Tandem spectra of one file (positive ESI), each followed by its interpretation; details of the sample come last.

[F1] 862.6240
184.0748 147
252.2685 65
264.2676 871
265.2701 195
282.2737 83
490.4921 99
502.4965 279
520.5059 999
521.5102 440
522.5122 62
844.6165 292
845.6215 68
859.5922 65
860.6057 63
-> C46H87NO13, seen as [M+H]+: Hex2Cer 18:1;O2/16:0. RT 651 s.
Annotated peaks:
252.2685 C17H34N+
264.2676 C18H34N+
502.4965 C34H64NO+
520.5059 C34H66NO2+

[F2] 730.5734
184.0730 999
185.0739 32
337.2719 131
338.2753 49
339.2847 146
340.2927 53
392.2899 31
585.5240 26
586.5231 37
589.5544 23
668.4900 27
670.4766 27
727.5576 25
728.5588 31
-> Composition C41H81NO7P+; not identified further. Estimated probability 1.00. RT 652 s.
Annotated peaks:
337.2719 C21H37O3+

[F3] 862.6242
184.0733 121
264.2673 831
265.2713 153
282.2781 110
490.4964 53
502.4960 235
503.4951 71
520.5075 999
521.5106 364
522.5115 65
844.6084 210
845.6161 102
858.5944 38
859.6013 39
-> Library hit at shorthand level: Hex2Cer 18:1;O2/16:0 | C46H87NO13 | [M+H]+. RT 653 s.
Annotated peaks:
264.2673 C18H34N+
282.2781 C18H36NO+
490.4964 C33H64NO+
502.4960 C34H64NO+
520.5075 C34H66NO2+

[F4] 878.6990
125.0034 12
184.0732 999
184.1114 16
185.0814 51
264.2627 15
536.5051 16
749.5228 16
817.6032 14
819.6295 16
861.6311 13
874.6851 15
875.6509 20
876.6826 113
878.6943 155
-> [M+H]+ of PC O-44:5, C52H96NO7P (rule-based lipid annotation). RT 655 s.

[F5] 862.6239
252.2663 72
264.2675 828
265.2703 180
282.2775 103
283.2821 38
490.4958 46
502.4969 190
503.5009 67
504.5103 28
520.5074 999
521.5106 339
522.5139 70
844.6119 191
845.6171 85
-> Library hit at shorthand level: Hex2Cer 18:1;O2/16:0 | C46H87NO13 | [M+H]+. RT 657 s.
Annotated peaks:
264.2675 C18H34N+
282.2775 C18H36NO+
490.4958 C33H64NO+
502.4969 C34H64NO+
520.5074 C34H66NO2+
844.6119 C46H86NO12+

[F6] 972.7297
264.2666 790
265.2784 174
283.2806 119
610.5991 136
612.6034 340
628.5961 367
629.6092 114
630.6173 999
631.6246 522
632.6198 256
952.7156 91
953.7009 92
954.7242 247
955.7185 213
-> C54H102NO13+; most likely C54H101NO13 as [M+H]+. No structure assigned. Estimated probability 0.92. RT 665 s.
Annotated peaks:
629.6092 C42H79NO2+•
630.6173 C42H80NO2+
954.7242 C54H100NO12+

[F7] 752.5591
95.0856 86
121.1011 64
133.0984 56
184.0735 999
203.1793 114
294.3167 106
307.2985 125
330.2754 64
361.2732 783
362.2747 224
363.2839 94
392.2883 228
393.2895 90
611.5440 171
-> Composition C43H79NO7P+; not identified further. Estimated probability 0.99. RT 667 s.
Annotated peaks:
95.0856 C7H11+
121.1011 C9H13+
203.1793 C15H23+
307.2985 C21H39O+
361.2732 C23H37O3+

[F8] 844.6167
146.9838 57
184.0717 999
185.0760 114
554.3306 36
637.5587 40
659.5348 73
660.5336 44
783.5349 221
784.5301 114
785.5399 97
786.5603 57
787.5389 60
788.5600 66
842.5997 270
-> Composition C48H88NNaO7P+; not identified further. Another ion of the same compound would help confirm this. Estimated probability 0.90. RT 671 s.
Annotated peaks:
146.9838 C4H4O4P+

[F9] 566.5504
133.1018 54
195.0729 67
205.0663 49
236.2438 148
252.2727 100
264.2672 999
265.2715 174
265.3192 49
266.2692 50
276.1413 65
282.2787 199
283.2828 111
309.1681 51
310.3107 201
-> Head-group and chain ions give ceramide: Cer 18:1;O2/18:0, C36H71NO3, [M+H]+. RT 674 s.
Annotated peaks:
264.2672 C18H34N+
282.2787 C18H36NO+

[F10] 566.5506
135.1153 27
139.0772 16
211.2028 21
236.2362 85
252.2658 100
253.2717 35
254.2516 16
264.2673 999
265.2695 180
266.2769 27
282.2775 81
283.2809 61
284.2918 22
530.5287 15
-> [M+H]+ of Cer 18:1;O2/18:0, C36H71NO3 (rule-based lipid annotation). RT 679 s.
Annotated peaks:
236.2362 C16H30N+
264.2673 C18H34N+
282.2775 C18H36NO+

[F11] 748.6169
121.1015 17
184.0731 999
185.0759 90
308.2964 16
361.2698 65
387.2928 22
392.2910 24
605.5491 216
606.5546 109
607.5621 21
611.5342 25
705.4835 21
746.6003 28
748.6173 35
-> Level 3: PC O-34:0 | C42H86NO7P | [M+H]+. Sum composition; the individual chains are not resolved. RT 689 s.
Annotated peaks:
605.5491 C39H73O4+
606.5546 C35H77NO4P+
748.6173 C42H87NO7P+ (precursor)

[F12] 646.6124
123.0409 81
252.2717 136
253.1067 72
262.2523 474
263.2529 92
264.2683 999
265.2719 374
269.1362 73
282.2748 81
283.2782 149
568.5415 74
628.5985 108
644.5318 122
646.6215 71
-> C42H80NO3+; most likely C42H79NO3 as [M+H]+. No structure assigned. Estimated probability 0.98. RT 691 s.
Annotated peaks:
262.2523 C18H32N+
264.2683 C18H34N+
568.5415 C39H70NO+

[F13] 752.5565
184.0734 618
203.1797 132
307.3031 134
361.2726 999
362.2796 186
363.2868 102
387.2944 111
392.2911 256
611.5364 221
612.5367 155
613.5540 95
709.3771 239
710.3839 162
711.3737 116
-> Composition C43H79NO7P+; not identified further. Estimated probability 0.99. RT 698 s.
Annotated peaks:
203.1797 C15H23+
361.2726 C23H37O3+
362.2796 C19H41NO3P+
392.2911 C20H43NO4P+
611.5364 C41H71O3+
613.5540 C41H73O3+

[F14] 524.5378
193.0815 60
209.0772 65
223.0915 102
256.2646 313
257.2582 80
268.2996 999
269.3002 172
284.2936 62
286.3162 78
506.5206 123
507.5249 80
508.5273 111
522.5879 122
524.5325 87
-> Composition C34H70NO2+; not identified further. Estimated probability 0.90. RT 702 s.
Annotated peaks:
268.2996 C18H38N+
284.2936 C18H38NO+
524.5325 C34H70NO2+ (precursor)

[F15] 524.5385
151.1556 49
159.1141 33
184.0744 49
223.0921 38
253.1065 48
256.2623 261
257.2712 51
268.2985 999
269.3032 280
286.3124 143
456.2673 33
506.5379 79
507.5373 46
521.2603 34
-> C34H70NO2+; most likely C34H69NO2 as [M+H]+. No structure assigned. Estimated probability 0.93. RT 703 s.
Chance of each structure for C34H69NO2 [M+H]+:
N-[(2S,3R)-3-hydroxyoctadecan-2-yl]hexadecanamide, CCCCCCCCCCCCCCCC(=O)NC(C)C(O)CCCCCCCCCCCCCCC: 11%
not listed: 89%
Annotated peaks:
256.2623 C16H34NO+
268.2985 C18H38N+

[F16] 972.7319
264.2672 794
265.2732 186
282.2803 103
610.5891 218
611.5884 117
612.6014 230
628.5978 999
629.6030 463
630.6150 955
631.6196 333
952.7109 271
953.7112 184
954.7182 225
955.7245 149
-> C54H102NO13+; most likely C54H101NO13 as [M+H]+. No structure assigned. Class: Sphingolipids. Estimated probability 0.97. RT 704 s.
Annotated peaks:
264.2672 C18H34N+
610.5891 C42H76NO+
630.6150 C42H80NO2+
953.7112 C54H99NO12+•
954.7182 C54H100NO12+

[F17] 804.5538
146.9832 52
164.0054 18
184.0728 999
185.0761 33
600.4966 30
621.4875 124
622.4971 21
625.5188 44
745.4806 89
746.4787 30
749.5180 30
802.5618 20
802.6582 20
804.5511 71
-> [M+H]+ of PC 38:7, C46H78NO8P. Estimated probability 0.92. RT 707 s.
Annotated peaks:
146.9832 C4H4O4P+
621.4875 C41H65O4+
625.5188 C41H69O4+
745.4806 C43H70O8P+
804.5511 C46H79NO8P+ (precursor)

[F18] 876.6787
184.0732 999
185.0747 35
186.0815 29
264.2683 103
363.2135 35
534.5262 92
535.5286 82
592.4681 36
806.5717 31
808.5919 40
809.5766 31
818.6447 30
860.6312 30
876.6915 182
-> Lipid: PC O-44:6 (C52H94NO7P, [M+H]+). Sum composition; the individual chains are not resolved. RT 714 s.
Annotated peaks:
264.2683 C18H34N+
876.6915 C52H95NO7P+ (precursor)

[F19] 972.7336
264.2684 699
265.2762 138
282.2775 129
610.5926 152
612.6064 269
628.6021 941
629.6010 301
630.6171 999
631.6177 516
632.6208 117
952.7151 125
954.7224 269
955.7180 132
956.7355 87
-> C54H102NO13+; most likely C54H101NO13 as [M+H]+. No structure assigned. Estimated probability 0.97. RT 717 s.
Annotated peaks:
264.2684 C18H34N+
282.2775 C18H36NO+
610.5926 C42H76NO+
612.6064 C42H78NO+
628.6021 C42H78NO2+
630.6171 C42H80NO2+
954.7224 C54H100NO12+

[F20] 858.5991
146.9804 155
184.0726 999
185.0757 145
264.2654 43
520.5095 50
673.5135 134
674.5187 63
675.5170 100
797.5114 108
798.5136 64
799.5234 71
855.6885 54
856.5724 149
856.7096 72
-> C50H85NO8P+; most likely C50H84NO8P as [M+H]+. No structure assigned. Estimated probability 0.92. RT 741 s.
Annotated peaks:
673.5135 C38H74O7P+
799.5234 C47H76O8P+

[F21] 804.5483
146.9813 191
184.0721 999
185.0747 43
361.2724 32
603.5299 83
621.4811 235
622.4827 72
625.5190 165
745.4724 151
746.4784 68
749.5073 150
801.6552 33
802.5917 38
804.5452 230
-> [M+H]+ of PC 38:7, C46H78NO8P. Estimated probability 0.90. RT 749 s.
Annotated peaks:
625.5190 C41H69O4+
749.5073 C43H74O8P+
804.5452 C46H79NO8P+ (precursor)

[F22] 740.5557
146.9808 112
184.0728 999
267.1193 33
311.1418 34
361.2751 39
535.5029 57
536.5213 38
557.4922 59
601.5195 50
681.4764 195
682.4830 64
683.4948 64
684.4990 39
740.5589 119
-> Composition C40H80NNaO7P+; not identified further. Estimated probability 0.93. RT 758 s.
Annotated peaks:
146.9808 C2H5NaO4P+
535.5029 C33H68NaO3+
557.4922 C37H65O3+
601.5195 C39H69O4+
683.4948 C37H73NaO7P+
740.5589 C40H80NNaO7P+ (precursor)

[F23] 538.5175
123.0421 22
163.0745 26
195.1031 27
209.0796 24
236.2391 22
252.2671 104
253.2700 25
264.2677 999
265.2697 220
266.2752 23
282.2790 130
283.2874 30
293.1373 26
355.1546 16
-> Fragments are those of a ceramide. Mass fits Cer 18:1;O2/16:0, C34H67NO3, as [M+H]+. RT 759 s.
Annotated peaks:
252.2671 C17H34N+
264.2677 C18H34N+
282.2790 C18H36NO+

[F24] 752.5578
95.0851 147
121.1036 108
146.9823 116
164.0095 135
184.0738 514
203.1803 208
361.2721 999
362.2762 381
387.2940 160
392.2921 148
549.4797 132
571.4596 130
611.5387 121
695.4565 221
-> Composition C43H79NO7P+; not identified further. Estimated probability 0.99. RT 762 s.
Annotated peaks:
95.0851 C7H11+
164.0095 C4H7NO4P+
361.2721 C23H37O3+
392.2921 C20H43NO4P+
571.4596 C36H61NO4+•
611.5387 C41H71O3+

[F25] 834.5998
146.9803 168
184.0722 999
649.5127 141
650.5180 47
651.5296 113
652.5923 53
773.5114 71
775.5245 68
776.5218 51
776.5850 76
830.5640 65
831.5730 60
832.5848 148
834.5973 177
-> [M+H]+ of PC 40:6, C48H84NO8P. Estimated probability 0.92. RT 763 s.
Annotated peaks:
649.5127 C36H74O7P+
651.5296 C36H76O7P+
775.5245 C45H76O8P+
776.5218 C44H75NO8P+
834.5973 C48H85NO8P+ (precursor)

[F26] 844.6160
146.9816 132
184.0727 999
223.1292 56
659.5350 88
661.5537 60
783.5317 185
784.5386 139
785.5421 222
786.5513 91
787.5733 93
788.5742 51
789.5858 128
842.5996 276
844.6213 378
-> Composition C48H88NNaO7P+; not identified further. Class: Glycerophospholipids. Another ion of the same compound would help confirm this. Estimated probability 0.96. RT 766 s.
Annotated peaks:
146.9816 C2H5NaO4P+
223.1292 C11H20NaO3+
661.5537 C45H73O3+
785.5421 C45H79NaO7P+
844.6213 C48H88NNaO7P+ (precursor)

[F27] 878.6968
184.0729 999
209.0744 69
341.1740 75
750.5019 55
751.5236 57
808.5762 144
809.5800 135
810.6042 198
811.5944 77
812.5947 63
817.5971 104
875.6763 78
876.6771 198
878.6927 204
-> Lipid: PC O-44:5 (C52H96NO7P, [M+H]+). RT 767 s.
Annotated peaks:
341.1740 C21H25O4+
878.6927 C52H97NO7P+ (precursor)

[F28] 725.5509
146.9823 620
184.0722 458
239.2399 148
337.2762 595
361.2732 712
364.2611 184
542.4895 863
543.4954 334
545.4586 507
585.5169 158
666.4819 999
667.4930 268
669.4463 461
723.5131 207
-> Unknown. RT 767 s.

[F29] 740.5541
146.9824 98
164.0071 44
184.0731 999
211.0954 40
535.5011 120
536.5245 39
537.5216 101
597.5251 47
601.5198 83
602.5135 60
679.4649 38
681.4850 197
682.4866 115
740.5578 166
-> Composition C40H80NNaO7P+; not identified further. Estimated probability 0.93. RT 769 s.
Annotated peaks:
164.0071 C2H8NNaO4P+
537.5216 C35H69O3+
602.5135 C38H68NO4+
740.5578 C40H80NNaO7P+ (precursor)

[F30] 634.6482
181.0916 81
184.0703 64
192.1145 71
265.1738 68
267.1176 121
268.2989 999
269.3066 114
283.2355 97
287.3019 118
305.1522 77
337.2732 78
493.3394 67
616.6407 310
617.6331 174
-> Composition C42H84NO2+; not identified further. Estimated probability 0.96. RT 773 s.
Annotated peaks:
268.2989 C18H38N+

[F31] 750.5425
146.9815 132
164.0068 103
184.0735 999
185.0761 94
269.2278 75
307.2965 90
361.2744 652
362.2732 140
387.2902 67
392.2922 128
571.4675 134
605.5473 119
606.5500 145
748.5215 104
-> Composition C43H77NO7P+; not identified further. Class: Glycerophospholipids. Estimated probability 0.96. RT 783 s.
Annotated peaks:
361.2744 C26H35N+•
605.5473 C39H73O4+

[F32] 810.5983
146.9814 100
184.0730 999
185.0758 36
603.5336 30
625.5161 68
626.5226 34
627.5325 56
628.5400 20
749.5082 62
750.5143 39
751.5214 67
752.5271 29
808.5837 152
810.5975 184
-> C46H85NO8P+; most likely C46H84NO8P as [M+H]+. No structure assigned. Estimated probability 0.94. RT 788 s.
Annotated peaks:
627.5325 C41H71O4+
810.5975 C46H85NO8P+ (precursor)

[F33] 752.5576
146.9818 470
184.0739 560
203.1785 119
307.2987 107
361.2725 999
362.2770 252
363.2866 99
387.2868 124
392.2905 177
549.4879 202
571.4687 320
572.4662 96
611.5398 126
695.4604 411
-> Composition C43H79NO7P+; not identified further. Estimated probability 0.99. RT 790 s.
Annotated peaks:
203.1785 C15H23+
307.2987 C21H39O+
361.2725 C23H37O3+
392.2905 C20H43NO4P+
549.4879 C35H65O4+
571.4687 C37H63O4+
572.4662 C36H62NO4+
611.5398 C41H71O3+

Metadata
Sample origin: Homo sapiens
Mass spectrometer: maXis
Extract: ethyl acetate and methanol
Method: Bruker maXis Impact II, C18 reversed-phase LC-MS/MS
Clinical group: cystic fibrosis
Material: sputum
Study: Longitudinal CF Sputum Samples
